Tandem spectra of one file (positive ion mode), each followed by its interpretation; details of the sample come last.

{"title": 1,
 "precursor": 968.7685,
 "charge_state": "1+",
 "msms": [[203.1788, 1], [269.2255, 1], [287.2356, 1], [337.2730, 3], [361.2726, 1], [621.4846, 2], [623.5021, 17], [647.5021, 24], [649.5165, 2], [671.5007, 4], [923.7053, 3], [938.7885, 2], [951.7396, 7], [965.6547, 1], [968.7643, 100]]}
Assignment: triacylglycerol; TG 60:12; C63H98O6; [M+NH4]+. Sum composition; the individual chains are not resolved. Observed at 595 s.
Fragment ions: 203.1788 C15H23+; 269.2255 C20H29+; 287.2356 C20H31O+; 337.2730 C21H37O3+; 361.2726 C23H37O3+; 621.4846 C41H65O4+; 623.5021 C41H67O4+; 647.5021 C43H67O4+; 649.5165 C43H69O4+; 671.5007 C45H67O4+; 951.7396 C63H99O6+ (NH3 lost); 968.7643 precursor

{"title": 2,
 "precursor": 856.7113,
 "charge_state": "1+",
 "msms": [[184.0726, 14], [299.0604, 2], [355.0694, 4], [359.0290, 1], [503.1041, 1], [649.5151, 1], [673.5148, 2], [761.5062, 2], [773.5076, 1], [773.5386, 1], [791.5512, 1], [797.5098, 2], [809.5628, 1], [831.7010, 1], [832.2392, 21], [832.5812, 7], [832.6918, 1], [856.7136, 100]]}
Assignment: Lipid: PC O-42:2 (C50H98NO7P, [M+H]+). Observed at 544 s.
Fragment ions: 184.0726 C5H15NO4P+; 649.5151 C36H74O7P+; 673.5148 C38H74O7P+; 856.7136 precursor

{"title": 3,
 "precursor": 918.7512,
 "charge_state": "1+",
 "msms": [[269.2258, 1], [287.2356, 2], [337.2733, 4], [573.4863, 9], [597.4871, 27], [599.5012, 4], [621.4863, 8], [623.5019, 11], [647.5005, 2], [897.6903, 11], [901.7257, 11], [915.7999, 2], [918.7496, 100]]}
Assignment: [M+NH4]+ of TG 56:9, C59H96O6 (rule-based lipid annotation). Sum composition; the individual chains are not resolved. Observed at 593 s.
Fragment ions: 269.2258 C20H29+; 287.2356 C20H31O+; 337.2733 C21H37O3+; 573.4863 C37H65O4+; 597.4871 C39H65O4+; 599.5012 C39H67O4+; 621.4863 C41H65O4+; 623.5019 C41H67O4+; 647.5005 C43H67O4+; 901.7257 C59H97O6+ (NH3 lost); 918.7496 precursor

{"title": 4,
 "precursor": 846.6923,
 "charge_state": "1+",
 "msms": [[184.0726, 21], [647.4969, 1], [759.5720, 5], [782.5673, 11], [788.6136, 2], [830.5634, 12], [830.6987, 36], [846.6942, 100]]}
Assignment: Fragments are those of a phosphatidylcholine. Mass fits PC 40:0, C48H96NO8P, as [M+H]+. Only the total of carbons and double bonds is known. Observed at 546 s.
Fragment ions: 184.0726 C5H15NO4P+; 647.4969 C36H72O7P+; 788.6136 C44H87NO8P+ (C4H10 lost); 846.6942 precursor

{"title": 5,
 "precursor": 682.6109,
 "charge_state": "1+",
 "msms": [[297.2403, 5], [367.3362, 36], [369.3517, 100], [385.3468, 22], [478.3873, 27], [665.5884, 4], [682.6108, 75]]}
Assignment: [M+NH4]+ of CE 18:2;O, C45H76O3. Observed at 596 s.
Fragment ions: 367.3362 C27H43+; 369.3517 C27H45+; 385.3468 C27H45O+; 665.5884 C45H77O3+ (NH3 lost); 682.6108 precursor

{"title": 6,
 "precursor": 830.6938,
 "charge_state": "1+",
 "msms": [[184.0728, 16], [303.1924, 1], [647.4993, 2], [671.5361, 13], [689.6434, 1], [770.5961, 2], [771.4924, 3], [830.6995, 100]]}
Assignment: Level 3: PC O-40:1 | C48H96NO7P | [M+H]+. Only the total of carbons and double bonds is known. Observed at 536 s.
Fragment ions: 184.0728 C5H15NO4P+; 647.4993 C36H72O7P+; 671.5361 C39H76O6P+; 689.6434 C45H85O4+; 830.6995 precursor

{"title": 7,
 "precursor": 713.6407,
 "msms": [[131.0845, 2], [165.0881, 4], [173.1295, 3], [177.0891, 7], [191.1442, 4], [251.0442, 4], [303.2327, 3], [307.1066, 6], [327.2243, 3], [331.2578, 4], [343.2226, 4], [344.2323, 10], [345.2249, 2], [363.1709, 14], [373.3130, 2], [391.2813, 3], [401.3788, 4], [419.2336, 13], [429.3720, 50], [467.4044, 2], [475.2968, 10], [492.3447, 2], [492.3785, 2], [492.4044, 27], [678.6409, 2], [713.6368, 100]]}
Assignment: No confident match or formula. Observed at 590 s.

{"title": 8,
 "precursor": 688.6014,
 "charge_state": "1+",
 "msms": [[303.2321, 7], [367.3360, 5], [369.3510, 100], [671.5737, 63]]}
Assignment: [M+NH4]+ of CE 20:5, C47H74O2 (rule-based lipid annotation). Observed at 558 s.
Fragment ions: 303.2321 C20H31O2+; 367.3360 C27H43+; 369.3510 C27H45+; 671.5737 C47H75O2+ (NH3 lost)

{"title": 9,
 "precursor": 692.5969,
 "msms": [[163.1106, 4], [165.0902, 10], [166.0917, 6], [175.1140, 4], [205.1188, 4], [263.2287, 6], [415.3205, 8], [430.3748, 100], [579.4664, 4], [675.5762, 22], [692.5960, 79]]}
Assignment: No annotation. Observed at 591 s.

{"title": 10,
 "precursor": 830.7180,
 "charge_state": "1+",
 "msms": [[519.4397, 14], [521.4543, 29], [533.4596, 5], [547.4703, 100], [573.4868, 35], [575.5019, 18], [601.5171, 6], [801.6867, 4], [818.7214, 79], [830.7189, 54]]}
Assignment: The ion is C52H96NO6+. Likely class: Glycerolipids. Observed at 594 s.
Fragment ions: 519.4397 C33H59O4+; 521.4543 C33H61O4+; 547.4703 C35H63O4+; 573.4868 C37H65O4+; 575.5019 C37H67O4+; 601.5171 C39H69O4+; 830.7189 precursor

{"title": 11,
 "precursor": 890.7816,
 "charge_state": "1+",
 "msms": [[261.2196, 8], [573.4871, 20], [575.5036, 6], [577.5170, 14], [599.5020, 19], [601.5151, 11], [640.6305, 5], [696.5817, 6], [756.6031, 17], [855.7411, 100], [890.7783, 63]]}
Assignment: Likely formula C55H100O7 ([M+NH4]+, ion C55H104NO7+). Observed at 559 s.
Fragment ions: 261.2196 C18H29O+; 573.4871 C37H65O4+; 575.5036 C37H67O4+; 577.5170 C37H69O4+; 601.5151 C39H69O4+; 855.7411 C55H99O6+ (H2O + NH3 lost); 890.7783 precursor

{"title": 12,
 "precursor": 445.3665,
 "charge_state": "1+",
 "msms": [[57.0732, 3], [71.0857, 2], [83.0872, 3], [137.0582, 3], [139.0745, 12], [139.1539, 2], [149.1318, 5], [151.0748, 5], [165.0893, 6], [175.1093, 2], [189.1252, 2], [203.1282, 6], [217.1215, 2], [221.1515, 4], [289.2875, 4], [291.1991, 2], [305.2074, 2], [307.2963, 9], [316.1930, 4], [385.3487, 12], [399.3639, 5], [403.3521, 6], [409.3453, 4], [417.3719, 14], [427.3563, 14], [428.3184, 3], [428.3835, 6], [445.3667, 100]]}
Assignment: The ion is C29H49O3+. Observed at 584 s.
Fragment ions: 71.0857 C5H11+; 139.0745 C8H11O2+; 149.1318 C11H17+; 151.0748 C9H11O2+; 217.1215 C14H17O2+; 289.2875 C21H37+; 385.3487 C27H45O+ (C2H4O2 lost); 399.3639 C28H47O+ (CH2O2 lost); 409.3453 C29H45O+ (2 H2O lost); 417.3719 C28H49O2+ (CO lost); 427.3563 C29H47O2+ (H2O lost); 445.3667 precursor

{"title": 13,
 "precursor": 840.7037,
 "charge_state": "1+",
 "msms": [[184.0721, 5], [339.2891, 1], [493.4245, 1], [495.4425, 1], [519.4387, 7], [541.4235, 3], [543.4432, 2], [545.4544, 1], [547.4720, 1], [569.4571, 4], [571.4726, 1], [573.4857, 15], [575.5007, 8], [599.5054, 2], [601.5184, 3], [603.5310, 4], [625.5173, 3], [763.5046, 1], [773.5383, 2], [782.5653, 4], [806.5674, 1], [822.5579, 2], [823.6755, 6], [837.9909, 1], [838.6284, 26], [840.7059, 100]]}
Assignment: Lipid: TG 50:6 (C53H90O6, [M+NH4]+). Sum composition; the individual chains are not resolved. Observed at 584 s.
Fragment ions: 339.2891 C21H39O3+; 493.4245 C31H57O4+; 495.4425 C31H59O4+; 519.4387 C33H59O4+; 541.4235 C35H57O4+; 543.4432 C35H59O4+; 545.4544 C35H61O4+; 547.4720 C35H63O4+; 569.4571 C37H61O4+; 571.4726 C37H63O4+; 573.4857 C37H65O4+; 575.5007 C37H67O4+; 599.5054 C39H67O4+; 601.5184 C39H69O4+; 603.5310 C39H71O4+; 625.5173 C41H69O4+; 840.7059 precursor

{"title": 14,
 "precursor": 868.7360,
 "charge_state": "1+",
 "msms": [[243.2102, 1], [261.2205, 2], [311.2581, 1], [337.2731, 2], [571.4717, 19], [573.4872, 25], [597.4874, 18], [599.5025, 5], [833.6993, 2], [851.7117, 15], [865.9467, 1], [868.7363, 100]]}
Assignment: Level 3: TG 52:6 | C55H94O6 | [M+NH4]+. Observed at 592 s.
Fragment ions: 243.2102 C18H27+; 261.2205 C18H29O+; 311.2581 C19H35O3+; 337.2731 C21H37O3+; 571.4717 C37H63O4+; 573.4872 C37H65O4+; 597.4874 C39H65O4+; 599.5025 C39H67O4+; 833.6993 C55H93O5+ (H2O + NH3 lost); 851.7117 C55H95O6+ (NH3 lost); 868.7363 precursor

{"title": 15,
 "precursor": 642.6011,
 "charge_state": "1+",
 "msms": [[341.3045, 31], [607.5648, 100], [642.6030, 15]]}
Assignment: [M+NH4]+ of DG 18:0_18:0, C39H76O5 (rule-based lipid annotation). Branching and the place of the chain on the backbone are not determined. Observed at 537 s.
Fragment ions: 341.3045 C21H41O3+; 607.5648 C39H75O4+ (H2O + NH3 lost); 642.6030 precursor

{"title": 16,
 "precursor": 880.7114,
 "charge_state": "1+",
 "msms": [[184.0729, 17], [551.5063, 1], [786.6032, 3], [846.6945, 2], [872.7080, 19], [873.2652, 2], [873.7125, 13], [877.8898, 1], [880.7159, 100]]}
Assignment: Level 3: PC O-44:4 | C52H98NO7P | [M+H]+. Only the total of carbons and double bonds is known. Observed at 546 s.
Fragment ions: 184.0729 C5H15NO4P+; 880.7159 precursor

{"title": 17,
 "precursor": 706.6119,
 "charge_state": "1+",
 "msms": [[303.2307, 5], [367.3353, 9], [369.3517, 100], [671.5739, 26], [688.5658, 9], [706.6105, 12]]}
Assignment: [M+NH4]+ of CE 20:4;O, C47H76O3. Observed at 558 s.
Fragment ions: 303.2307 C20H31O2+; 367.3353 C27H43+; 369.3517 C27H45+; 671.5739 C47H75O2+ (H2O + NH3 lost); 706.6105 precursor

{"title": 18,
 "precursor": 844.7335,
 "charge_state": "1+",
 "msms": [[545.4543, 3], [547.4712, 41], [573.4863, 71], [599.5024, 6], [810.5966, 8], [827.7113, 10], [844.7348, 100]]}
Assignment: Level 3: TG 50:4 | C53H94O6 | [M+NH4]+. Observed at 597 s.
Fragment ions: 545.4543 C35H61O4+; 547.4712 C35H63O4+; 573.4863 C37H65O4+; 599.5024 C39H67O4+; 827.7113 C53H95O6+ (NH3 lost); 844.7348 precursor

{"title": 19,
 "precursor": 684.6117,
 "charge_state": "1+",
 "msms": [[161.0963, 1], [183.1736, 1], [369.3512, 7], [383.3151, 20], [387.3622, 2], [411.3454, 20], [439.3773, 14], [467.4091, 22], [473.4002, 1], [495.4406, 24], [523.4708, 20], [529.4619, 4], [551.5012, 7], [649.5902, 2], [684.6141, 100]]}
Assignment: triacylglycerol; TG 38:0; C41H78O6; [M+NH4]+. Only the total of carbons and double bonds is known. Observed at 552 s.
Fragment ions: 161.0963 C11H13O+; 183.1736 C12H23O+; 369.3512 C27H45+; 383.3151 C23H43O4+; 411.3454 C25H47O4+; 439.3773 C27H51O4+; 467.4091 C29H55O4+; 495.4406 C31H59O4+; 523.4708 C33H63O4+; 551.5012 C35H67O4+; 684.6141 precursor

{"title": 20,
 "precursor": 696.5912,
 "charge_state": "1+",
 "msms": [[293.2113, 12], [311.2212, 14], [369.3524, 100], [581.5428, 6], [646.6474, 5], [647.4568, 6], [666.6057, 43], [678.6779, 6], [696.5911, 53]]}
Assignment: Likely formula C45H74O4 ([M+NH4]+, ion C45H78NO4+). Likely class: Steroids and steroid derivatives. Observed at 547 s.
Fragment ions: 293.2113 C18H29O3+; 311.2212 C18H31O4+; 369.3524 C27H45+; 696.5911 precursor

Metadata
Organism: Mus musculus
Preparation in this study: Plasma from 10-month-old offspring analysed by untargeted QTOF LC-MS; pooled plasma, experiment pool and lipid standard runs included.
Treatment: maternal Western diet plus BPA
Time: 10 months
Material: plasma
Project: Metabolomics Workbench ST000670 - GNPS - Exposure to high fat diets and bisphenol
